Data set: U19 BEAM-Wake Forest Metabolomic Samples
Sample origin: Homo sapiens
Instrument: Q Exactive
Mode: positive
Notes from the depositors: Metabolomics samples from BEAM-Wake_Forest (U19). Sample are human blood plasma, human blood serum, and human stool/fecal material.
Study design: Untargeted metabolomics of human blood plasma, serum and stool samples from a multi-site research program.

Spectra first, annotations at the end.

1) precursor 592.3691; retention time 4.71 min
55.055:251[C4H7+] 83.086:248[C6H11+] 97.101:732[C7H13+] 107.086:309[C8H11+] 125.096:999[C8H13O+] 171.102:385[C9H15O3+] 180.102:485[C10H14NO2+] 189.113:720[C9H17O4+] 227.128:984[C12H19O4+] 303.169:290 343.165:268 369.227:294[C20H33O6+] 387.238:466[C20H35O7+] 415.234:267[C21H35O8+]
2) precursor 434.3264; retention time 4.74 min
57.070:232[C4H9+] 69.070:367[C5H9+] 81.070:345[C6H9+] 83.086:282[C6H11+] 89.060:999 93.070:205[C7H9+] 95.086:406[C7H11+] 97.101:359[C7H13+] 99.044:210[C5H7O2+] 99.081:275[C6H11O+] 119.086:388[C9H11+] 133.086:387 165.091:236[C10H13O2+] 434.327:212[precursor]
3) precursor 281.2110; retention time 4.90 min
55.055:310[C4H7+] 57.070:407[C4H9+] 67.055:343[C5H7+] 69.070:574[C5H9+] 71.086:487[C5H11+] 81.070:478[C6H9+] 83.086:602[C6H11+] 95.086:603[C7H11+] 97.101:439[C7H13+] 107.086:261[C8H11+] 109.101:282[C8H13+] 151.112:331[C10H15O+] 263.201:635[C17H27O2+ loss of H2O] 281.211:999[precursor]
4) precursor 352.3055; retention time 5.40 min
57.070:262[C4H9+] 67.055:151[C5H7+] 71.086:490[C5H11+] 81.070:235[C6H9+] 85.101:241[C6H13+] 89.060:999 93.070:145[C7H9+] 95.086:287[C7H11+] 99.080:161[C6H11O+] 109.101:140[C8H13+] 133.086:372 195.123:362[C8H19O5+] 291.195:211 335.279:317[C18H39O5+ loss of NH3]
5) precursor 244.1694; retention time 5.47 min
71.086:999[C5H11+] 72.089:50 81.070:48[C6H9+] 95.086:36 99.080:496[C6H11O+] 100.084:35 107.967:29 123.081:27 146.097:387[C10H12N+ loss of C6H10O] 147.100:29 180.175:24 218.190:32 226.180:44 244.170:532[precursor]

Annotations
1 (592.3691): The ion is C29H54NO11+.
2 (434.3264): The ion is C26H44NO4+.
3 (281.2110): The ion is C17H29O3+.
4 (352.3055): Likely formula C18H38O5 ([M+NH4]+, ion C18H42NO5+). Likely class: Organooxygen compounds.
Ranked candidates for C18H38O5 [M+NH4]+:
2-[2-[2-(2-decoxyethoxy)ethoxy]ethoxy]ethanol, CCCCCCCCCCOCCOCCOCCOCCO: 44%
2-[2-[2-[2-(8-methylnonoxy)ethoxy]ethoxy]ethoxy]ethanol, CC(C)CCCCCCCOCCOCCOCCOCCO: 4%
not listed: 52%
5 (244.1694): Likely formula C16H21NO ([M+H]+, ion C16H22NO+). Likely class: Indoles and derivatives.
